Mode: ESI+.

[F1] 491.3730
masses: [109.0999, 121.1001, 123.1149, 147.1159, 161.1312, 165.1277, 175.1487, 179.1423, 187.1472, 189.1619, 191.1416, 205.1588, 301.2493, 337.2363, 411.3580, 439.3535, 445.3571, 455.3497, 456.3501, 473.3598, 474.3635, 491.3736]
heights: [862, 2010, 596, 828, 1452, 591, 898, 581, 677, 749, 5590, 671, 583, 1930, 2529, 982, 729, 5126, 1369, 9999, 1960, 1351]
label: ["C8H13+", null, null, "C11H15+", null, null, null, "C12H19O+", "C14H19+", "C14H21+", "C13H19O+", null, "C21H33O+", "C20H33O4+", "C29H47O+ (loss of CH4O4)", null, null, "C30H47O3+ (loss of 2 H2O)", null, "C30H49O4+ (loss of H2O)", null, "C30H51O5+ precursor"]
Annotation: Best ion formula, uncertain: C30H51O5+. Confidence 0.76. Observed at 5.3 min.

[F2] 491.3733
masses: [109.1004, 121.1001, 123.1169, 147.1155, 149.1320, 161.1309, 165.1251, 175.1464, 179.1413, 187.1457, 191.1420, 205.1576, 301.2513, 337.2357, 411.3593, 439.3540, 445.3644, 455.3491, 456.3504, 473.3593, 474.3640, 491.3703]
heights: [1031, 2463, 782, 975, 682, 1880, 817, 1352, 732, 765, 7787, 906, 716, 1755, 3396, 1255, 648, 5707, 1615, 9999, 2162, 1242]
label: ["C8H13+", null, "C9H15+", "C11H15+", "C11H17+", null, null, "C13H19+", "C12H19O+", null, "C13H19O+", "C14H21O+", "C21H33O+", "C20H33O4+", "C29H47O+ (loss of CH4O4)", null, "C29H49O3+ (loss of CH2O2)", "C30H47O3+ (loss of 2 H2O)", null, "C30H49O4+ (loss of H2O)", null, "C30H51O5+ precursor"]
Annotation: Best ion formula, uncertain: C30H51O5+. Confidence 0.76. Observed at 5.3 min.

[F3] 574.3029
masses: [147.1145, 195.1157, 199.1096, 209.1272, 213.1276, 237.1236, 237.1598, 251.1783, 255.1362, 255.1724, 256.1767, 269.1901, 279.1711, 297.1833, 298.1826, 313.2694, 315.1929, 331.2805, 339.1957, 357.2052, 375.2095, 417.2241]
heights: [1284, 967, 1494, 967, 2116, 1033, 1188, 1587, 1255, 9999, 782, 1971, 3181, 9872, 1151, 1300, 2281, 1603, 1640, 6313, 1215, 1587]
label: [null, "C15H15+", "C14H15O+", null, null, null, null, "C19H23+", "C17H19O2+", "C18H23O+", null, null, null, "C20H25O2+", null, null, "C20H27O3+", null, null, "C22H29O4+", null, "C24H33O6+"]
Annotation: Likely formula C31H40O9 ([M+NH4]+, ion C31H44NO9+). Class: Prenol lipids. Confidence 0.98. Observed at 5.3 min.

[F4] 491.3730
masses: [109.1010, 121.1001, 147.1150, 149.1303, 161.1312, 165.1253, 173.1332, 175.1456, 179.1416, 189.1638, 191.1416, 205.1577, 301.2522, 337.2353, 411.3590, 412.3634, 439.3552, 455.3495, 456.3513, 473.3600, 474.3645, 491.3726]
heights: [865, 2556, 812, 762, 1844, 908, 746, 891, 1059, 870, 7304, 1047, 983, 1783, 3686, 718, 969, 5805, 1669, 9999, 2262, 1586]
label: ["C8H13+", null, "C11H15+", null, null, null, null, null, "C12H19O+", null, "C13H19O+", "C14H21O+", null, "C20H33O4+", "C29H47O+ (loss of CH4O4)", null, null, "C30H47O3+ (loss of 2 H2O)", null, "C30H49O4+ (loss of H2O)", null, "C30H51O5+ precursor"]
Annotation: Best ion formula, uncertain: C30H51O5+. Confidence 0.76. Observed at 5.3 min.

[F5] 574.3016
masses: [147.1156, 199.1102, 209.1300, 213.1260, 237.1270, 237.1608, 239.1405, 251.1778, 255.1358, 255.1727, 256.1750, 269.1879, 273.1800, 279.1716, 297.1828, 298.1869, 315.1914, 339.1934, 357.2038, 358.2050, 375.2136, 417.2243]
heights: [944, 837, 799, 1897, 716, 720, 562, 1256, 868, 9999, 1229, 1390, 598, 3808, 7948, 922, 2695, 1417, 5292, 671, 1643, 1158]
label: ["C11H15+", "C14H15O+", null, "C15H17O+", null, null, "C17H19O+", "C19H23+", "C17H19O2+", "C18H23O+", null, "C19H25O+", null, "C20H23O+", "C20H25O2+", null, null, "C22H27O3+", "C22H29O4+", null, "C22H31O5+", "C24H33O6+"]
Annotation: Likely formula C31H40O9 ([M+NH4]+, ion C31H44NO9+). Class: Prenol lipids. Confidence 0.99. Observed at 5.3 min.

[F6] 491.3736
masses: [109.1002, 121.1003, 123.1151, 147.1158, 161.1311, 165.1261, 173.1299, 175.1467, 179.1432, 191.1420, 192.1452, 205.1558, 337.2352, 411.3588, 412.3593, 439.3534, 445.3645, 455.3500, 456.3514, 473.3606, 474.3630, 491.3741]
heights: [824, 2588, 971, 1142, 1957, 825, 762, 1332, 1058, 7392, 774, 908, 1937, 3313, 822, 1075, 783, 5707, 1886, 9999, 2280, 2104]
label: ["C8H13+", null, "C9H15+", "C11H15+", null, "C11H17O+", null, "C13H19+", null, "C13H19O+", null, null, "C20H33O4+", "C29H47O+ (loss of CH4O4)", null, null, "C29H49O3+ (loss of CH2O2)", "C30H47O3+ (loss of 2 H2O)", null, "C30H49O4+ (loss of H2O)", null, "C30H51O5+ precursor"]
Annotation: Best ion formula, uncertain: C30H51O5+. Confidence 0.76. Observed at 5.4 min.

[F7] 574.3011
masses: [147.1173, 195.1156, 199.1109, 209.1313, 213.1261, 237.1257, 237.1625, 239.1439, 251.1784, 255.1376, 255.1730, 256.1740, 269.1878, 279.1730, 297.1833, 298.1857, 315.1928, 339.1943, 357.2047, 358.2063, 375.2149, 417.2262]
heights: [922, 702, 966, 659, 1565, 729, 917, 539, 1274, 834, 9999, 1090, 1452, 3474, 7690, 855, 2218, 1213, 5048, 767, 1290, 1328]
label: [null, "C15H15+", "C14H15O+", "C16H17+", "C15H17O+", "C17H17O+", "C18H21+", null, "C19H23+", null, "C18H23O+", null, "C19H25O+", "C20H23O+", "C20H25O2+", null, "C20H27O3+", "C22H27O3+", "C22H29O4+", null, "C22H31O5+", "C24H33O6+"]
Annotation: Likely formula C31H40O9 ([M+NH4]+, ion C31H44NO9+). Class: Prenol lipids. Confidence 0.99. Observed at 5.4 min.

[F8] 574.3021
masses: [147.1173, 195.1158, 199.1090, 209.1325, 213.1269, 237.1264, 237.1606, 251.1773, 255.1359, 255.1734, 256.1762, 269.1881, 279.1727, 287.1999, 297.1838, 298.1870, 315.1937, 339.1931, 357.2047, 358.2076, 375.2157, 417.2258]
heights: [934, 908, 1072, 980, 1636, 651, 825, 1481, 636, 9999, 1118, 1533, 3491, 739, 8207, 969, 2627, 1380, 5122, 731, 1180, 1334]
label: [null, "C15H15+", null, null, "C15H17O+", "C17H17O+", null, "C19H23+", "C17H19O2+", "C18H23O+", null, "C19H25O+", "C20H23O+", "C19H27O2+", "C20H25O2+", null, "C20H27O3+", "C22H27O3+", "C22H29O4+", null, "C22H31O5+", "C24H33O6+"]
Annotation: Likely formula C31H40O9 ([M+NH4]+, ion C31H44NO9+). Class: Prenol lipids. Confidence 0.99. Observed at 5.4 min.

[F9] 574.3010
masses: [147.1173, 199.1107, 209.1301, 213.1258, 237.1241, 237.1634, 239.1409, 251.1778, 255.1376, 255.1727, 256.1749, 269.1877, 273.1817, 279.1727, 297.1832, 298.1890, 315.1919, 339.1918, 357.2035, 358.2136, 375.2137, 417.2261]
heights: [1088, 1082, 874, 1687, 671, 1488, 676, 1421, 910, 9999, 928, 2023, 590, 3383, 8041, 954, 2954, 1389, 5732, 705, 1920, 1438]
label: [null, "C14H15O+", null, "C15H17O+", null, null, "C17H19O+", "C19H23+", null, "C18H23O+", null, "C19H25O+", null, "C20H23O+", "C20H25O2+", null, null, "C22H27O3+", "C22H29O4+", null, "C22H31O5+", "C24H33O6+"]
Annotation: Likely formula C31H40O9 ([M+NH4]+, ion C31H44NO9+). Class: Prenol lipids. Confidence 0.99. Observed at 5.5 min.

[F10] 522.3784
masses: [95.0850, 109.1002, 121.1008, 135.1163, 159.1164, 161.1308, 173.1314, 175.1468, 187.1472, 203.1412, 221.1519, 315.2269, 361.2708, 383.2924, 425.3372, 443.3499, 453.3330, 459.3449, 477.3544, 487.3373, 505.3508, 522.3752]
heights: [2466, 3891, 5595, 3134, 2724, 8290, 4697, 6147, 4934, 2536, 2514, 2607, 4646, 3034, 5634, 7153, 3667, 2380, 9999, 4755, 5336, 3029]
label: ["C7H11+", "C8H13+", null, "C10H15+", "C12H15+", null, "C13H17+", "C13H19+", "C14H19+", "C14H19O+", "C14H21O2+", null, "C23H37O3+", null, "C29H45O2+ (loss of CH7NO4)", "C29H47O3+ (loss of CH5NO3)", null, "C29H47O4+ (loss of CH5NO2)", "C29H49O5+ (loss of CH3NO)", "C30H47O5+ (loss of H2O + NH3)", "C30H49O6+ (loss of NH3)", "C30H52NO6+ precursor"]
Annotation: Best ion formula, uncertain: C30H52NO6+. Confidence 0.89. Observed at 5.6 min.

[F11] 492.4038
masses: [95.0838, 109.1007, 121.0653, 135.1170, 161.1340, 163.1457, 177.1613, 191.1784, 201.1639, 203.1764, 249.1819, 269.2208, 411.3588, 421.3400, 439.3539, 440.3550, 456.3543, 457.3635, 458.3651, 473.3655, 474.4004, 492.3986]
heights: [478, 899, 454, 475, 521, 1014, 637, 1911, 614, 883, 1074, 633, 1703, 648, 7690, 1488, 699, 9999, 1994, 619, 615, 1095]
label: [null, "C8H13+", null, null, null, null, null, "C14H23+", null, null, null, null, "C29H47O+ (loss of CH7NO3)", null, "C30H47O2+ (loss of 2 H2O + NH3)", null, null, "C30H49O3+ (loss of H2O + NH3)", null, null, null, "C30H54NO4+ precursor"]
Annotation: Likely formula C30H50O4 ([M+NH4]+, ion C30H54NO4+). Confidence 0.94. Observed at 5.7 min.
Structure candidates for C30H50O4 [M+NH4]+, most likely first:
  18% eichlerianic acid, C=C(C)C1CCC2(C)C(CCC3C(C4(C)CCC(C(C)(C)O)O4)CCC32C)C1(C)CCC(=O)O
  82% none of these

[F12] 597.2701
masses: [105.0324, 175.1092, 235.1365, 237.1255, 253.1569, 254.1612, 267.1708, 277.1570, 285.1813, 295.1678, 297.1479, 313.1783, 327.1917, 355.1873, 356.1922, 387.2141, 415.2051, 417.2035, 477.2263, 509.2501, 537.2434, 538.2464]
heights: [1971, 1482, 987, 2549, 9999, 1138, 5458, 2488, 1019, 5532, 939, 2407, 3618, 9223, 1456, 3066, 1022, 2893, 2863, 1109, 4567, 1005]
label: ["C7H5O+", null, null, "C17H17O+", "C18H21O+", null, null, "C20H21O+", null, "C20H23O2+", "C19H21O3+", "C20H25O3+", null, "C22H27O4+", null, "C23H31O5+", null, "C27H29O4+", "C29H33O6+", "C30H37O7+ (loss of C3H4O3)", "C31H37O8+ (loss of C2H4O2)", null]
Annotation: Composition C33H41O10+; not identified further. Confidence 0.97. Observed at 5.8 min.

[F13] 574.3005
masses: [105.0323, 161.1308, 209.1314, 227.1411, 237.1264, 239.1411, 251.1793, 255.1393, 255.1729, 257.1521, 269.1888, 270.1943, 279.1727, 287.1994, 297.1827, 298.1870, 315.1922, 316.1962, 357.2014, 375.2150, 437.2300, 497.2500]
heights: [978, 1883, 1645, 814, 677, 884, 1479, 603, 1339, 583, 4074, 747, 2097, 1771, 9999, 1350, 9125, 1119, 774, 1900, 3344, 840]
label: ["C7H5O+", null, "C16H17+", "C16H19O+", "C17H17O+", "C17H19O+", null, null, "C18H23O+", "C17H21O2+", "C19H25O+", null, "C20H23O+", "C19H27O2+", "C20H25O2+", null, "C20H27O3+", null, null, "C22H31O5+", "C27H33O5+", "C29H37O7+ (loss of C2H7NO2)"]
Annotation: Likely formula C31H40O9 ([M+NH4]+, ion C31H44NO9+). Confidence 0.92. Observed at 5.9 min.

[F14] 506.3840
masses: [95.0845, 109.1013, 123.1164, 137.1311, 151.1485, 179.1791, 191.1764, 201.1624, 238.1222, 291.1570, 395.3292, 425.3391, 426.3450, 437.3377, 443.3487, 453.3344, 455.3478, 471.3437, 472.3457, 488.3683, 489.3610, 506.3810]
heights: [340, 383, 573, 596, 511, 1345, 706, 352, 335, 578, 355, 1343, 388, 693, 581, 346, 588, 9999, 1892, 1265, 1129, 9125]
label: [null, null, "C9H15+", "C10H17+", null, "C13H23+", null, null, null, "C17H23O4+", null, "C29H45O2+ (loss of CH7NO3)", null, null, "C29H47O3+ (loss of CH5NO2)", null, null, "C30H47O4+ (loss of H2O + NH3)", null, "C30H50NO4+ (loss of H2O)", null, "C30H52NO5+ precursor"]
Annotation: Likely formula C30H48O5 ([M+NH4]+, ion C30H52NO5+). Confidence 0.97. Observed at 5.9 min.

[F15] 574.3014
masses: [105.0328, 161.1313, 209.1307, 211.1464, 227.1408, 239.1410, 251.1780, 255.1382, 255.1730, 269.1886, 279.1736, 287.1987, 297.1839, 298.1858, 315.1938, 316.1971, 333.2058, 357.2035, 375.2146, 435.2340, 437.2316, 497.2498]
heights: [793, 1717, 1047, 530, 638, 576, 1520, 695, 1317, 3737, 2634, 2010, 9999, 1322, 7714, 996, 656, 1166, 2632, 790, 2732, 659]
label: ["C7H5O+", null, "C16H17+", "C16H19+", "C16H19O+", "C17H19O+", "C19H23+", null, "C18H23O+", "C19H25O+", "C20H23O+", "C19H27O2+", "C20H25O2+", null, "C20H27O3+", null, null, "C22H29O4+", "C22H31O5+", "C24H35O7+", "C30H31NO2+•", "C29H37O7+ (loss of C2H7NO2)"]
Annotation: Composition C31H44NO9+; not identified further. Confidence 0.93. Observed at 6.0 min.

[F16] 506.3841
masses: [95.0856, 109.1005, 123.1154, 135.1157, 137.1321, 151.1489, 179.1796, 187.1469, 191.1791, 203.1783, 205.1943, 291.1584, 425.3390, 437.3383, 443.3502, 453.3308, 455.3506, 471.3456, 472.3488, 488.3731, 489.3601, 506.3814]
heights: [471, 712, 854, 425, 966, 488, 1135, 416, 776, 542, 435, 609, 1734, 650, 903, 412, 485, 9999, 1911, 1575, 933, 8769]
label: ["C7H11+", "C8H13+", "C9H15+", "C10H15+", "C10H17+", null, null, "C14H19+", "C14H23+", "C15H23+", "C15H25+", "C17H23O4+", "C29H45O2+ (loss of CH7NO3)", null, "C29H47O3+ (loss of CH5NO2)", null, null, "C30H47O4+ (loss of H2O + NH3)", null, null, null, "C30H52NO5+ precursor"]
Annotation: Likely formula C30H48O5 ([M+NH4]+, ion C30H52NO5+). Confidence 0.98. Observed at 6.0 min.

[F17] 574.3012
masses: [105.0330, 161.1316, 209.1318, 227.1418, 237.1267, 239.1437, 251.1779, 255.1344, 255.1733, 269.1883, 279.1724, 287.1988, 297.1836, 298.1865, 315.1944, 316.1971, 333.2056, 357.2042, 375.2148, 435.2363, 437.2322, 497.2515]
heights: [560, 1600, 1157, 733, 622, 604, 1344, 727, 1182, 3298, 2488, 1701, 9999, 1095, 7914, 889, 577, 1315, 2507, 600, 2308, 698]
label: ["C7H5O+", null, "C16H17+", "C16H19O+", "C17H17O+", null, "C19H23+", null, "C18H23O+", "C19H25O+", "C20H23O+", "C19H27O2+", "C20H25O2+", null, "C20H27O3+", null, null, "C22H29O4+", "C22H31O5+", "C24H35O7+", "C30H31NO2+•", "C29H37O7+ (loss of C2H7NO2)"]
Annotation: Composition C31H44NO9+; not identified further. Confidence 0.93. Observed at 6.0 min.

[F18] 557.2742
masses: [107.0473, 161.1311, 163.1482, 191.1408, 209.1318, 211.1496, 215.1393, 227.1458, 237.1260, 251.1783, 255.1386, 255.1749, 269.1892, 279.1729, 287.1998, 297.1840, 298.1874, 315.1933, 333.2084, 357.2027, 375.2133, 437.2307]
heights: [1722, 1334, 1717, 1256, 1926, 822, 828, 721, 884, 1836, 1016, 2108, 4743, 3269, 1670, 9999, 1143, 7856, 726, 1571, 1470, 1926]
label: [null, null, null, null, "C16H17+", null, null, null, "C17H17O+", "C19H23+", null, null, "C19H25O+", "C20H23O+", "C19H27O2+", "C20H25O2+", null, "C20H27O3+", null, "C22H29O4+", "C22H31O5+", "C27H33O5+"]
Annotation: Likely formula C31H40O9 ([M+H]+, ion C31H41O9+). Confidence 0.96. Observed at 6.0 min.

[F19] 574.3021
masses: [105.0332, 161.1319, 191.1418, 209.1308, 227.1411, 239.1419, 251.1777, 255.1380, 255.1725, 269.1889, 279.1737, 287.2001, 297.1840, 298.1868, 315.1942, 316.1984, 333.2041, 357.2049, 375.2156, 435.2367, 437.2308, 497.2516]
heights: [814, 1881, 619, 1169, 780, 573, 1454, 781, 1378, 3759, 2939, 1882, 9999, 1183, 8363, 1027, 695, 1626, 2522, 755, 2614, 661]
label: ["C7H5O+", null, "C13H19O+", "C16H17+", "C16H19O+", "C17H19O+", "C19H23+", null, "C18H23O+", "C19H25O+", "C20H23O+", null, "C20H25O2+", null, "C20H27O3+", null, "C20H29O4+", "C22H29O4+", "C22H31O5+", "C24H35O7+", "C27H33O5+", "C29H37O7+ (loss of C2H7NO2)"]
Annotation: Likely formula C31H40O9 ([M+NH4]+, ion C31H44NO9+). Confidence 0.93. Observed at 6.0 min.

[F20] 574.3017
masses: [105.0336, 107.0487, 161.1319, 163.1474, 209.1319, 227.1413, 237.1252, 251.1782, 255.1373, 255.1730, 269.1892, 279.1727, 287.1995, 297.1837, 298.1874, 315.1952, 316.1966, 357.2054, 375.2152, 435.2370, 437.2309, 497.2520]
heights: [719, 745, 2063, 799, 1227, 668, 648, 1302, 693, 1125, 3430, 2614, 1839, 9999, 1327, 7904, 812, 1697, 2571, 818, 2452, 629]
label: ["C7H5O+", "C7H7O+", null, "C12H19+", "C16H17+", "C16H19O+", "C17H17O+", "C19H23+", "C17H19O2+", "C18H23O+", "C19H25O+", "C20H23O+", "C19H27O2+", "C20H25O2+", null, "C23H25N+•", null, "C22H29O4+", "C22H31O5+", null, "C27H33O5+", "C29H37O7+ (loss of C2H7NO2)"]
Annotation: Composition C31H44NO9+; not identified further. Confidence 0.93. Observed at 6.0 min.

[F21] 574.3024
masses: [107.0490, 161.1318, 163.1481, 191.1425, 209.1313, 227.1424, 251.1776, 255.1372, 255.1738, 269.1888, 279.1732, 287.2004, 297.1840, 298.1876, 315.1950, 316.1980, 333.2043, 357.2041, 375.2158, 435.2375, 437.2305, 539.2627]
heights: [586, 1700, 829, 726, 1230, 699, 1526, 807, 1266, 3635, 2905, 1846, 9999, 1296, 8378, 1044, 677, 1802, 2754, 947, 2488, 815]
label: ["C7H7O+", null, null, "C13H19O+", "C16H17+", "C16H19O+", "C19H23+", "C17H19O2+", "C18H23O+", "C19H25O+", "C20H23O+", null, "C20H25O2+", null, "C23H25N+•", null, "C20H29O4+", "C22H29O4+", "C22H31O5+", null, "C27H33O5+", "C31H39O8+ (loss of H2O + NH3)"]
Annotation: Composition C31H44NO9+; not identified further. Confidence 0.93. Observed at 6.0 min.

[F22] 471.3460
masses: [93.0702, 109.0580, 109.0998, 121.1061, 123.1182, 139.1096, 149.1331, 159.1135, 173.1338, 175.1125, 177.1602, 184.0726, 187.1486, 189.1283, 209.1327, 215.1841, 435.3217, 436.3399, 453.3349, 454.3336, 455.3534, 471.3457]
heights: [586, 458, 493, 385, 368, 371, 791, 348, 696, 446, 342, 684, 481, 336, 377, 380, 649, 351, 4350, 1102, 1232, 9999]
label: ["C7H9+", null, "C8H13+", null, null, null, null, null, null, null, null, "C9H12O4+•", null, null, null, null, "C30H43O2+ (loss of 2 H2O)", null, "C30H45O3+ (loss of H2O)", null, null, "C30H47O4+ precursor"]
Annotation: Composition C30H47O4+; not identified further. Confidence 0.99. Observed at 6.1 min.

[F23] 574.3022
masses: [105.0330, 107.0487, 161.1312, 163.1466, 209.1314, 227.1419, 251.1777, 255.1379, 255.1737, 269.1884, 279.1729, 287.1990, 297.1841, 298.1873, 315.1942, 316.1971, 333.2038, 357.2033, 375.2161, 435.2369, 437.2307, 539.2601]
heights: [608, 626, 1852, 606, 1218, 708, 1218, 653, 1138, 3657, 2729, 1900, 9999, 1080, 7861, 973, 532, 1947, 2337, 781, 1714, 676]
label: ["C7H5O+", "C7H7O+", null, "C12H19+", "C16H17+", "C16H19O+", "C19H23+", null, "C18H23O+", "C19H25O+", "C20H23O+", "C19H27O2+", "C20H25O2+", null, "C20H27O3+", null, "C20H29O4+", "C22H29O4+", "C25H29NO2+•", null, "C27H33O5+", "C31H39O8+ (loss of H2O + NH3)"]
Annotation: Composition C31H44NO9+; not identified further. Confidence 0.93. Observed at 6.1 min.

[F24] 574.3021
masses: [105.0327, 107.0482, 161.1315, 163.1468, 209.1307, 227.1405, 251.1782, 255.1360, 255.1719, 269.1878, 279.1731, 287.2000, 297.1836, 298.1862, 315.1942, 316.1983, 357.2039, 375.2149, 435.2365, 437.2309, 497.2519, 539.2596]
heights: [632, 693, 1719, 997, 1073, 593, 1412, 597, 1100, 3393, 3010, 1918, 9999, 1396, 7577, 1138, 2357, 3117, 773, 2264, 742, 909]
label: ["C7H5O+", "C7H7O+", null, "C12H19+", "C16H17+", null, "C19H23+", "C17H19O2+", "C18H23O+", "C19H25O+", "C20H23O+", "C19H27O2+", "C20H25O2+", null, "C20H27O3+", null, "C22H29O4+", "C22H31O5+", "C24H35O7+", "C27H33O5+", "C29H37O7+ (loss of C2H7NO2)", "C31H39O8+ (loss of H2O + NH3)"]
Annotation: Likely formula C31H40O9 ([M+NH4]+, ion C31H44NO9+). Confidence 0.93. Observed at 6.1 min.

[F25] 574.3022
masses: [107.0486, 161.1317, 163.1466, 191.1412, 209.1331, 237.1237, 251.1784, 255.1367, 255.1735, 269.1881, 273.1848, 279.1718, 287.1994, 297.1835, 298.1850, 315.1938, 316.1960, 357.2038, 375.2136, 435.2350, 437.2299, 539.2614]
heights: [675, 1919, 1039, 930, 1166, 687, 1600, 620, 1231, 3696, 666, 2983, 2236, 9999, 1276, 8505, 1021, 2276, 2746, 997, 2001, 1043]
label: ["C7H7O+", null, "C12H19+", "C13H19O+", null, null, "C19H23+", "C17H19O2+", "C18H23O+", "C19H25O+", null, "C20H23O+", "C19H27O2+", "C20H25O2+", null, "C20H27O3+", null, "C22H29O4+", "C22H31O5+", "C24H35O7+", "C27H33O5+", "C31H39O8+ (loss of H2O + NH3)"]
Annotation: Likely formula C31H40O9 ([M+NH4]+, ion C31H44NO9+). Confidence 0.93. Observed at 6.1 min.

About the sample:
Organism: Euphorbia acanthothamnos
MS platform: maXis
Preparation in this study: Frozen whole plants ground, extracted with ethyl acetate then acetonitrile under sonication, redissolved at 10 mg/ml in methanol/acetonitrile 3:7 with ammonium formate; qTOF maXis II, ESI positive, reverse phase C18.
Material: whole plant, pooled specimens
Setting: botanical garden greenhouse
Extract: ethyl acetate then acetonitrile
Method: LC-MS/MS reverse phase C18, ESI positive, qTOF maXis II
Title: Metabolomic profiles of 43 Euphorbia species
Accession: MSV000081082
